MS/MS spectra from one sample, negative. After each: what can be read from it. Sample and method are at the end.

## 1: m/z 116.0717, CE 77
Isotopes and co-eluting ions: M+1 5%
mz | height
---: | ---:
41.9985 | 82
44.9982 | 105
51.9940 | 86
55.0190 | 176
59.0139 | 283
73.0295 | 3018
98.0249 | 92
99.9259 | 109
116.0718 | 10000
Likely formula C5H11NO2 ([M-H]-, ion C5H10NO2-). Confidence 0.92. Retention time: 6.0 min.
Peaks: 55.0190 = C3H3O-; 59.0139 = C2H3O2-; 73.0295 = C3H5O2-; 116.0718 = C5H10NO2- (precursor)
Structure candidates for C5H11NO2 [M-H]-, most likely first: VALINE, CC(C)C(N)C(=O)O, p=10%; something else, p=90%

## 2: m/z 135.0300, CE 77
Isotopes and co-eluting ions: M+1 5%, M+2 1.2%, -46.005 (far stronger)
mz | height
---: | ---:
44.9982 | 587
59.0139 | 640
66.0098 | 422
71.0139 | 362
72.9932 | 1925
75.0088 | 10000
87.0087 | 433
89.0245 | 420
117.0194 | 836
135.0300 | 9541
Level 2: Threonic acid | C4H8O5 | [M-H]- | OC(CO)C(O)C(=O)O. Belongs to Organic oxygen compounds > Organooxygen compounds. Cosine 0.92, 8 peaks. Retention time: 6.0 min.
Peaks: 44.9982 = CHO2-; 59.0139 = C2H3O2- acetate or sugar cross-ring ion; 71.0139 = C3H3O2-; 72.9932 = C2HO3-; 75.0088 = C2H3O3-; 87.0087 = C3H3O3-; 89.0245 = C3H5O3-; 117.0194 = C4H5O4-; 135.0300 = C4H7O5- (precursor)

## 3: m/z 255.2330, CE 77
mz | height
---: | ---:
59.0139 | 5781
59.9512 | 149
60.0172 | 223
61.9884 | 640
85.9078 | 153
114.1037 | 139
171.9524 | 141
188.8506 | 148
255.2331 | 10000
The ion is C16H31O2-. Confidence 1.00. Retention time: 6.0 min.
Peaks: 59.0139 = C2H3O2-; 255.2331 = C16H31O2- (precursor)

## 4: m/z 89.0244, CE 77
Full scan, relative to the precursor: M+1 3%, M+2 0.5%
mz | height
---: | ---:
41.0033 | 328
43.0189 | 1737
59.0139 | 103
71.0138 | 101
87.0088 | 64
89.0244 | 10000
The ion is C3H5O3-. Confidence 1.00. Retention time: 6.1 min.
Peaks: 41.0033 = C2HO-; 43.0189 = C2H3O-; 59.0139 = C2H3O2-; 71.0138 = C3H3O2-; 89.0244 = C3H5O3- (precursor)

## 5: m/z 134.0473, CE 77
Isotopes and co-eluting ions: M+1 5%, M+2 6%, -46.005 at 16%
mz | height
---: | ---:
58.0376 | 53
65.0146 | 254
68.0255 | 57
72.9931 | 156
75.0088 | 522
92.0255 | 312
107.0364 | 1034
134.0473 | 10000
The ion is C5H4N5-. Confidence 1.00. Retention time: 6.1 min.
Peaks: 65.0146 = C3HN2-; 92.0255 = C4H2N3-; 107.0364 = C4H3N4-; 134.0473 = C5H4N5- (precursor)

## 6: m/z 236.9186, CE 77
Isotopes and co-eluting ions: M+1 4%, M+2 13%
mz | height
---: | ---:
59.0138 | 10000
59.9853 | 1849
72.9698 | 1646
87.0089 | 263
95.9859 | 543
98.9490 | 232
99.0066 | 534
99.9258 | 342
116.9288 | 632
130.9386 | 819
No annotation. Retention time: 6.1 min.

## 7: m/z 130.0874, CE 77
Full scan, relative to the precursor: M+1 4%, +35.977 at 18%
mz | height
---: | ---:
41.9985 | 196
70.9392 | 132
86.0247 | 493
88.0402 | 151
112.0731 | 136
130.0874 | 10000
Likely formula C6H13NO2 ([M-H]-, ion C6H12NO2-). Confidence 0.89. Retention time: 6.1 min.
Peaks: 41.9985 = CNO-; 86.0247 = C3H4NO2-; 88.0402 = C3H6NO2-; 130.0874 = C6H12NO2- (precursor)
Structure candidates for C6H13NO2 [M-H]-, most likely first: Aminocaproic acid, NCCCCCC(=O)O, p=11%; something else, p=89%

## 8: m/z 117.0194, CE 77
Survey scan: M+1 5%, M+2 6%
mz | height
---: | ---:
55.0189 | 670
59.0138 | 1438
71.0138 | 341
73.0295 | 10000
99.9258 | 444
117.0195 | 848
The ion is C4H5O4-. Confidence 1.00. Retention time: 6.1 min.
Peaks: 55.0189 = C3H3O-; 59.0138 = C2H3O2-; 73.0295 = C3H5O2-; 117.0195 = C4H5O4- (precursor)

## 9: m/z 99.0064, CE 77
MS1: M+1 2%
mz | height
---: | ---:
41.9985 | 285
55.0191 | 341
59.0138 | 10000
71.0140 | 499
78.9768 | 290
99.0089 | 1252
The ion is C4H3O3-. Confidence 0.91. Retention time: 6.1 min.
Peaks: 71.0140 = C3H3O2-; 99.0089 = C4H3O3- (precursor)

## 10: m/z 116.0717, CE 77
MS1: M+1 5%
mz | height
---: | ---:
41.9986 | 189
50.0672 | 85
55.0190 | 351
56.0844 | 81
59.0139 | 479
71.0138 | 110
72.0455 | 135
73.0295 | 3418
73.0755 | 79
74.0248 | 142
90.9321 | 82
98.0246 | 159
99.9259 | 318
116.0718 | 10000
Likely formula C5H11NO2 ([M-H]-, ion C5H10NO2-). Likely class: Carboxylic acids and derivatives. Confidence 0.95. Retention time: 6.1 min.
Peaks: 41.9986 = CNO-; 55.0190 = C3H3O-; 59.0139 = C2H3O2-; 73.0295 = C3H5O2-; 74.0248 = C2H4NO2-; 116.0718 = C5H10NO2- (precursor)
Structure candidates for C5H11NO2 [M-H]-, most likely first: VALINE, CC(C)C(N)C(=O)O, p=10%; something else, p=90%

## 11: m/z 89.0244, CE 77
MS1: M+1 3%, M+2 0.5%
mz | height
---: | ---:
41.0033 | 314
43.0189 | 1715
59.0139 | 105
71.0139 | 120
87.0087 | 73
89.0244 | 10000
The ion is C3H5O3-. Confidence 1.00. Retention time: 6.1 min.
Peaks: 41.0033 = C2HO-; 43.0189 = C2H3O-; 59.0139 = C2H3O2-; 71.0139 = C3H3O2-; 89.0244 = C3H5O3- (precursor)

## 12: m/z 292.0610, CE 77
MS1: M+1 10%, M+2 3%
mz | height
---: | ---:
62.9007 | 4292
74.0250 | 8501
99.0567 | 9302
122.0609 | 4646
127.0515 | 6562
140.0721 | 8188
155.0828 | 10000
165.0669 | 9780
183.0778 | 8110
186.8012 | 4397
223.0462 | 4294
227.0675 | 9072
Tentative composition C9H14N3O6S-. Confidence 0.80. Retention time: 6.1 min.
Peaks: 74.0250 = C2H4NO2-; 99.0567 = C4H7N2O-; 122.0609 = C7H8NO-; 127.0515 = C5H7N2O2-; 140.0721 = C7H10NO2-; 155.0828 = C7H11N2O2-; 165.0669 = C8H9N2O2-; 183.0778 = C8H11N2O3-; 227.0675 = C9H11N2O5-

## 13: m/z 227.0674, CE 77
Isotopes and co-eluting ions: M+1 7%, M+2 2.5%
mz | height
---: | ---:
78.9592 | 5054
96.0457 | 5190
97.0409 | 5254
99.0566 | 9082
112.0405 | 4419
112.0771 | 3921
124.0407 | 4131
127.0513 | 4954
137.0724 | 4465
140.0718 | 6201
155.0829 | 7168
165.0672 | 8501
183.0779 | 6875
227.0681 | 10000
Likely formula C9H12N2O5 ([M-H]-, ion C9H11N2O5-). Likely class: Carboxylic acids and derivatives. Confidence 0.96. Retention time: 6.1 min.
Peaks: 96.0457 = C5H6NO-; 97.0409 = C4H5N2O-; 99.0566 = C4H7N2O-; 112.0405 = C5H6NO2-; 112.0771 = C6H10NO-; 124.0407 = C6H6NO2-; 127.0513 = C5H7N2O2-; 137.0724 = C7H9N2O-; 140.0718 = C7H10NO2-; 155.0829 = C7H11N2O2-; 165.0672 = C8H9N2O2-; 183.0779 = C8H11N2O3-; 227.0681 = C9H11N2O5- (precursor)

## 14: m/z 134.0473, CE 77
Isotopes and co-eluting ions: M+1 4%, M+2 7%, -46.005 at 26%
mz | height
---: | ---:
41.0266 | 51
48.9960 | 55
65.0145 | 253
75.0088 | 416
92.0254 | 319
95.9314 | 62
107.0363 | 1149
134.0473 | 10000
The ion is C5H4N5-. Confidence 1.00. Retention time: 6.2 min.
Peaks: 65.0145 = C3HN2-; 92.0254 = C4H2N3-; 107.0363 = C4H3N4-; 134.0473 = C5H4N5- (precursor)

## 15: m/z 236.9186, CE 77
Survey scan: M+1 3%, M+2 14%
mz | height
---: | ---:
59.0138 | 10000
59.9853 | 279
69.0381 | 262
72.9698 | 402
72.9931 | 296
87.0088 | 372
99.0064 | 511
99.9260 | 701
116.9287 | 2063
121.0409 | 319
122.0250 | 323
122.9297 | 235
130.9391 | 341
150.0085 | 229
Unknown. Retention time: 6.2 min.

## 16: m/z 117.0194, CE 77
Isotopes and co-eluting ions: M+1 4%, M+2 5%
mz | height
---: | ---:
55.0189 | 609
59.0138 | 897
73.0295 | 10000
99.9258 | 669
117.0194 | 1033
The ion is C4H5O4-. Confidence 1.00. Retention time: 6.2 min.
Peaks: 55.0189 = C3H3O-; 59.0138 = C2H3O2-; 73.0295 = C3H5O2-; 117.0194 = C4H5O4- (precursor)

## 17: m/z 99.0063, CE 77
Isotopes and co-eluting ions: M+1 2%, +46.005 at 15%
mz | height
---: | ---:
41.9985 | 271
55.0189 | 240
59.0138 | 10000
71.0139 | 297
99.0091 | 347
The ion is C4H3O3-. Confidence 0.91. Retention time: 6.2 min.

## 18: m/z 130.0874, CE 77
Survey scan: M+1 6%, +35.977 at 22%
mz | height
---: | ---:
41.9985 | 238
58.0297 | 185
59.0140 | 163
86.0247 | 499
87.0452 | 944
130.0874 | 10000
Likely formula C6H13NO2 ([M-H]-, ion C6H12NO2-). Confidence 0.89. Retention time: 6.2 min.
Peaks: 41.9985 = CNO-; 58.0297 = C2H4NO-; 59.0140 = C2H3O2-; 86.0247 = C3H4NO2-; 87.0452 = C4H7O2-; 130.0874 = C6H12NO2- (precursor)

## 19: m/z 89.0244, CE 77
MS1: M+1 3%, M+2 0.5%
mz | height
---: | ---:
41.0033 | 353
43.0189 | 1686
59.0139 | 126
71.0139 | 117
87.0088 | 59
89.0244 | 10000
The ion is C3H5O3-. Confidence 1.00. Retention time: 6.2 min.
Peaks: 41.0033 = C2HO-; 43.0189 = C2H3O-; 59.0139 = C2H3O2-; 71.0139 = C3H3O2-; 89.0244 = C3H5O3- (precursor)

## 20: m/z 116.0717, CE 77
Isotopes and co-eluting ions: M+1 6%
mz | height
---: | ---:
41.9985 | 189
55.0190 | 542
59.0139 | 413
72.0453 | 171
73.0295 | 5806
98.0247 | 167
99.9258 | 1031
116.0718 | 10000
Likely formula C5H11NO2 ([M-H]-, ion C5H10NO2-). Likely class: Carboxylic acids and derivatives. Confidence 0.94. Retention time: 6.2 min.
Peaks: 55.0190 = C3H3O-; 59.0139 = C2H3O2-; 73.0295 = C3H5O2-; 116.0718 = C5H10NO2- (precursor)
Structure candidates for C5H11NO2 [M-H]-, most likely first: VALINE, CC(C)C(N)C(=O)O, p=10%; something else, p=90%

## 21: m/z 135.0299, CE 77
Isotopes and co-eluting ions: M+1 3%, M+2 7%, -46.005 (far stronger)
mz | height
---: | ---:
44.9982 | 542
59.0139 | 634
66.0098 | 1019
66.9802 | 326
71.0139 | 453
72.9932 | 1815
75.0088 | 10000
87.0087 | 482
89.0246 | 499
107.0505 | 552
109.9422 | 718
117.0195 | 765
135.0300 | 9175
[M-H]- of Threonic acid (C4H8O5); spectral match. O=C(O)C(O)C(O)CO. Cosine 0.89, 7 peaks. Retention time: 6.2 min.
Peaks: 59.0139 = C2H3O2- acetate or sugar cross-ring ion; 71.0139 = C3H3O2-; 72.9932 = C2HO3-; 75.0088 = C2H3O3-; 87.0087 = C3H3O3-; 89.0246 = C3H5O3-; 117.0195 = C4H5O4-; 135.0300 = C4H7O5- (precursor)

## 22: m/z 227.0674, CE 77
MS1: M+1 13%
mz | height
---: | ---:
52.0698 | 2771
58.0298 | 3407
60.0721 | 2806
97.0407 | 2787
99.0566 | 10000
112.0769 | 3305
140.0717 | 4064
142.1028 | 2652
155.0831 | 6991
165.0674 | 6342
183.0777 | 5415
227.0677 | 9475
Likely formula C9H12N2O5 ([M-H]-, ion C9H11N2O5-). Confidence 0.95. Retention time: 6.2 min.
Peaks: 58.0298 = C2H4NO-; 97.0407 = C4H5N2O-; 99.0566 = C4H7N2O-; 112.0769 = C6H10NO-; 140.0717 = C7H10NO2-; 155.0831 = C7H11N2O2-; 165.0674 = C8H9N2O2-; 183.0777 = C8H11N2O3-; 227.0677 = C9H11N2O5- (precursor)
Structure candidates for C9H12N2O5 [M-H]-, most likely first: NC(=O)CCC(NC(=O)C=CC=O)C(=O)O (in silico), p=13%; O=C(CCC(=O)C(=O)O)NC1CCNC1=O (in silico), p=3%; something else, p=84%

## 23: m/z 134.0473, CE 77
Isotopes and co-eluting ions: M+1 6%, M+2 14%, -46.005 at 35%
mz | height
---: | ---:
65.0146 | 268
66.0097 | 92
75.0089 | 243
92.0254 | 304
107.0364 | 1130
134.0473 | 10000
The ion is C5H4N5-. Confidence 1.00. Retention time: 6.2 min.
Peaks: 65.0146 = C3HN2-; 92.0254 = C4H2N3-; 107.0364 = C4H3N4-; 134.0473 = C5H4N5- (precursor)

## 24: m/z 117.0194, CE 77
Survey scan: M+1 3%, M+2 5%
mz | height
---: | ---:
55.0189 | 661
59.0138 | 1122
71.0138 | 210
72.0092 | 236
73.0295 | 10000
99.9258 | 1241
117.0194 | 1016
The ion is C4H5O4-. Confidence 1.00. Retention time: 6.3 min.
Peaks: 55.0189 = C3H3O-; 59.0138 = C2H3O2-; 73.0295 = C3H5O2-; 117.0194 = C4H5O4- (precursor)

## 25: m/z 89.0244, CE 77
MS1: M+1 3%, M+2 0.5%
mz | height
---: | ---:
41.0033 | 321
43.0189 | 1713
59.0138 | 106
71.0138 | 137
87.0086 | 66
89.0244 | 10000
The ion is C3H5O3-. Confidence 1.00. Retention time: 6.3 min.
Peaks: 41.0033 = C2HO-; 43.0189 = C2H3O-; 59.0138 = C2H3O2-; 71.0138 = C3H3O2-; 89.0244 = C3H5O3- (precursor)

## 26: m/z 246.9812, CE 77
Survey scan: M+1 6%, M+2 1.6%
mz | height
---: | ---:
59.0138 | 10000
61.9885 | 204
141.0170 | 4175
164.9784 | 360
No annotation. Retention time: 6.3 min.

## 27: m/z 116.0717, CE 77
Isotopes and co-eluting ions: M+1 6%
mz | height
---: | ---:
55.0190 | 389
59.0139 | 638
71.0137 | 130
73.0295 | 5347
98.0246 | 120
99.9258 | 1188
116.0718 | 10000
Likely formula C5H11NO2 ([M-H]-, ion C5H10NO2-). Likely class: Carboxylic acids and derivatives. Confidence 0.95. Retention time: 6.3 min.
Peaks: 55.0190 = C3H3O-; 59.0139 = C2H3O2-; 73.0295 = C3H5O2-; 116.0718 = C5H10NO2- (precursor)
Structure candidates for C5H11NO2 [M-H]-, most likely first: VALINE, CC(C)C(N)C(=O)O, p=10%; something else, p=90%

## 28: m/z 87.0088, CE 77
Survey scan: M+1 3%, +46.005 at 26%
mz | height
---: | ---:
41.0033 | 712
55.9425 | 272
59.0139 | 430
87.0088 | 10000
The ion is C3H3O3-. Confidence 1.00. Retention time: 6.3 min.
Peaks: 41.0033 = C2HO-; 59.0139 = C2H3O2-; 87.0088 = C3H3O3- (precursor)

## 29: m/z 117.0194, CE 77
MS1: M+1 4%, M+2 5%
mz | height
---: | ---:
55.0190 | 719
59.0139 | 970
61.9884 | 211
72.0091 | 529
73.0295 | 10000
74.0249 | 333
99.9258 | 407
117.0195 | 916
The ion is C4H5O4-. Confidence 1.00. Retention time: 6.3 min.
Peaks: 55.0190 = C3H3O-; 59.0139 = C2H3O2-; 73.0295 = C3H5O2-; 117.0195 = C4H5O4- (precursor)

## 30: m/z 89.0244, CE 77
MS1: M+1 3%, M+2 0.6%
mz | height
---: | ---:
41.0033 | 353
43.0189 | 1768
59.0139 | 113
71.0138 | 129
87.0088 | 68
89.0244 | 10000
The ion is C3H5O3-. Confidence 1.00. Retention time: 6.3 min.
Peaks: 41.0033 = C2HO-; 43.0189 = C2H3O-; 59.0139 = C2H3O2-; 71.0138 = C3H3O2-; 89.0244 = C3H5O3- (precursor)

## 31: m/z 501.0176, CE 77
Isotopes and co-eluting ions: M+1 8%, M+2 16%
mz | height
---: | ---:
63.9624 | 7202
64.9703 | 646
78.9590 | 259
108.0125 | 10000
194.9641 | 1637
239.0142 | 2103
Not annotated. Retention time: 6.3 min.

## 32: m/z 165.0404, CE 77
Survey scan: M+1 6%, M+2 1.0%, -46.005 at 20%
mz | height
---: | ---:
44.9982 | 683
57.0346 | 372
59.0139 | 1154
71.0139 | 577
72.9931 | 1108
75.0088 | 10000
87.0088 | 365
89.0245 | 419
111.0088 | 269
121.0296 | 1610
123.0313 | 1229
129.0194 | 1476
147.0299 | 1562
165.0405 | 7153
The ion is C5H9O6-. Likely class: Organooxygen compounds. Confidence 1.00. Retention time: 6.4 min.
Peaks: 44.9982 = CHO2-; 59.0139 = C2H3O2-; 71.0139 = C3H3O2-; 72.9931 = C2HO3-; 75.0088 = C2H3O3-; 89.0245 = C3H5O3-; 129.0194 = C5H5O4-; 147.0299 = C5H7O5-; 165.0405 = C5H9O6- (precursor)

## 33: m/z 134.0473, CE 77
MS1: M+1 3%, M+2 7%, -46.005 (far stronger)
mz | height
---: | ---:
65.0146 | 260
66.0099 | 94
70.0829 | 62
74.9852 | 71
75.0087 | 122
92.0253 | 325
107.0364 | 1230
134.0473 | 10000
The ion is C5H4N5-. Confidence 1.00. Retention time: 6.4 min.
Peaks: 65.0146 = C3HN2-; 92.0253 = C4H2N3-; 107.0364 = C4H3N4-; 134.0473 = C5H4N5- (precursor)

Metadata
Source: Mus musculus
Mass spectrometer: Thermo orbitrap exploris 240
Preparation in this study: Cells extracted with cold methanol containing D8-Phe, chloroform/water partition, 10-kDa filtration of aqueous phase; HILIC (BEH Amide) Vanquish coupled to Orbitrap Exploris 240, negative mode.
Treatment: unlabeled BCAA
Genotype: control (empty vector)
Material: differentiated brown adipocytes
Run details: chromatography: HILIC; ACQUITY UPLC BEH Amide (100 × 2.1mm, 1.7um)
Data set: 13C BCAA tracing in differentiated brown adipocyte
